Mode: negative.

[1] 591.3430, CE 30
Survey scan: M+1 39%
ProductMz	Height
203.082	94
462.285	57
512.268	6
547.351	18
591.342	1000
C35H47N2O6-; most likely C35H48N2O6 as [M-H]-. No structure assigned. Class: Steroids and steroid derivatives. Estimated probability 0.99. RT = 4.8 min.
Peak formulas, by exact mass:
203.082: C11H11N2O2-
462.285: C26H40NO6-
547.351: C34H47N2O4-
591.342: precursor
Chance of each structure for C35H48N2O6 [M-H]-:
CC(CCC(=O)NC(Cc1c[nH]c2ccccc12)C(=O)O)C1CCC2C3C(O)CC4CC(O)CCC4(C)C3CC(=O)C12C (in silico) 10%
CC(CCC(=O)NC(Cc1c[nH]c2ccccc12)C(=O)O)C1CCC2C3C(=O)C(O)C4CC(O)CCC4(C)C3CCC12C (in silico) 3%
other 87%

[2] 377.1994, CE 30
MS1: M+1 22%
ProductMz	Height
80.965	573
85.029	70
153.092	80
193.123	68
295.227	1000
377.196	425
Composition C18H33O6S-; not identified further. Estimated probability 0.99. RT = 4.8 min.
Peak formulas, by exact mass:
80.965: HO3S-
85.029: C4H5O2-
153.092: C9H13O2-
193.123: C12H17O2-
295.227: C18H31O3-
377.196: precursor

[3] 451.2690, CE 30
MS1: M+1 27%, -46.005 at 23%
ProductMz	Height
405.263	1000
Composition C25H39O7-; not identified further. Class: Steroids and steroid derivatives. Estimated probability 1.00. RT = 4.8 min.
Peak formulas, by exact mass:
405.263: C24H37O5-

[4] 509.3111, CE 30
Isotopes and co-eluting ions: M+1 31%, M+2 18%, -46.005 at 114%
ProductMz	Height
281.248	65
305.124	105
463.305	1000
Composition C28H45O8-; not identified further. Class: Steroids and steroid derivatives. Estimated probability 0.99. RT = 4.8 min.
Peak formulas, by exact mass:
281.248: C18H33O2-
305.124: C13H21O8-
463.305: C27H43O6-

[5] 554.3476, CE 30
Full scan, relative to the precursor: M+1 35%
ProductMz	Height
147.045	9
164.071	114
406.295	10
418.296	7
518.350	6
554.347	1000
Composition C33H48NO6-; not identified further. Class: Steroids and steroid derivatives. Estimated probability 1.00. RT = 4.8 min.
Peak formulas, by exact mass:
147.045: C9H7O2-
164.071: C9H10NO2-
406.295: C24H40NO4-
418.296: C25H40NO4-
554.347: precursor

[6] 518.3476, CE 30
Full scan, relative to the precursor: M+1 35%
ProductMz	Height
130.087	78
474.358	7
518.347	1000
C30H48NO6-; most likely C30H49NO6 as [M-H]-. No structure assigned. Class: Steroids and steroid derivatives. Estimated probability 0.98. RT = 4.8 min.
Peak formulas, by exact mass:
130.087: C6H12NO2-
474.358: C29H48NO4-
518.347: precursor

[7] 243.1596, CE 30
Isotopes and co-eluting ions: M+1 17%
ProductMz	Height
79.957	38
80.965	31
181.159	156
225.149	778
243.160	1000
Composition C13H23O4-; not identified further. Class: Fatty Acyls. Estimated probability 1.00. RT = 4.8 min.
Peak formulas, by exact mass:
181.159: C12H21O-
225.149: C13H21O3-
243.160: precursor

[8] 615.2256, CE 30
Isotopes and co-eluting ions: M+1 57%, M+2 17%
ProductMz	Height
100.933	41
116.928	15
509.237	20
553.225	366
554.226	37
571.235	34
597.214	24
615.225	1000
Ion C31H34F3N4O4S-; neutral C31H35F3N4O4S, RDBE 15; structure open. RT = 4.8 min.
Peak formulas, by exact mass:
553.225: C30H32F3N4OS-
571.235: C30H34F3N4O2S-
597.214: C31H32F3N4O3S-
615.225: precursor

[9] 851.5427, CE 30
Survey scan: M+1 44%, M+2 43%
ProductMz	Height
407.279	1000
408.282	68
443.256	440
Composition C48H80ClO10-; not identified further. This ion alone may not settle the call. Estimated probability 0.96. RT = 4.9 min.
Peak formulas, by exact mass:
407.279: C24H39O5-
443.256: C24H40ClO5-

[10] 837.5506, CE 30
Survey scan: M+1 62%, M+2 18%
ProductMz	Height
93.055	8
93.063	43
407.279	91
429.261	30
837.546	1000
Composition C48H78NaO10-; not identified further. This ion alone may not settle the call. Estimated probability 0.96. RT = 4.9 min.
Peak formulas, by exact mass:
93.055: C3H9O3-
407.279: C24H39O5-
429.261: C24H38NaO5-
837.546: precursor

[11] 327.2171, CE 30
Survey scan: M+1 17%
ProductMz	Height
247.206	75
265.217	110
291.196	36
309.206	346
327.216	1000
C18H31O5-; most likely C18H32O5 as [M-H]-. No structure assigned. Estimated probability 0.99. RT = 5.0 min.
Peak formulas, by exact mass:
247.206: C17H27O-
265.217: C17H29O2-
291.196: C18H27O3-
309.206: C18H29O4-
327.216: precursor

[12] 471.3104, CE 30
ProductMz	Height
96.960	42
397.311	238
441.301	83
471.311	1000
Composition C29H43O5-; not identified further. Estimated probability 0.99. RT = 5.0 min.
Peak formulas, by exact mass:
397.311: C27H41O2-
441.301: C28H41O4-
471.311: precursor

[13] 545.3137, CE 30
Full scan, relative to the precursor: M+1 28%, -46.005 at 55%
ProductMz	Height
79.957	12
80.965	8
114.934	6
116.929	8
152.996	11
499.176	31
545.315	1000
No annotation. RT = 5.0 min

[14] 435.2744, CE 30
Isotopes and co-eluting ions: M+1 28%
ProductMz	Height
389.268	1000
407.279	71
Composition C25H39O6-; not identified further. Class: Steroids and steroid derivatives. Estimated probability 1.00. RT = 5.1 min.
Peak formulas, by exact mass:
389.268: C24H37O4-
407.279: C24H39O5-

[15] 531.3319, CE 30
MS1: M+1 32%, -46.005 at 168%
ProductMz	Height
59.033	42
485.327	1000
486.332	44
Composition C31H47O7-; not identified further. Class: Prenol lipids. Estimated probability 0.99. RT = 5.1 min.
Peak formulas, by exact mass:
485.327: C30H45O5-

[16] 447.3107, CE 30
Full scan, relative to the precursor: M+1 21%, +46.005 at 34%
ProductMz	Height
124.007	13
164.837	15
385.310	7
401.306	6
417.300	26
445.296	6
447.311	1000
Composition C27H43O5-; not identified further. Class: Steroids and steroid derivatives. Estimated probability 0.98. RT = 5.1 min.
Peak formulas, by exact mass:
385.310: C26H41O2-
401.306: C26H41O3-
417.300: C26H41O4-
447.311: precursor

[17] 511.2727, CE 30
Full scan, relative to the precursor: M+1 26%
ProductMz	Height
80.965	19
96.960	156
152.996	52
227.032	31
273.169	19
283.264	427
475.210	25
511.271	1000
Not annotated. RT = 5.1 min

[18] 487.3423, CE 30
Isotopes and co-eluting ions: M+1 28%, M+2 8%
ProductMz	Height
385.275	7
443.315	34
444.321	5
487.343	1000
Composition C30H47O5-; not identified further. Estimated probability 0.98. RT = 5.2 min.
Peak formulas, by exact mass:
385.275: C25H37O3-
443.315: C28H43O4-
487.343: precursor

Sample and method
Species: Mus musculus
Instrument: Thermo Orbitrap Exploris 120
Extract: 80% methanol-water
Dose: 12 mg/kg
Strain: C57BL/6J
Material: ileal contents
Time: 8 weeks
Treatment: sodium fluoride (gavage)
Project: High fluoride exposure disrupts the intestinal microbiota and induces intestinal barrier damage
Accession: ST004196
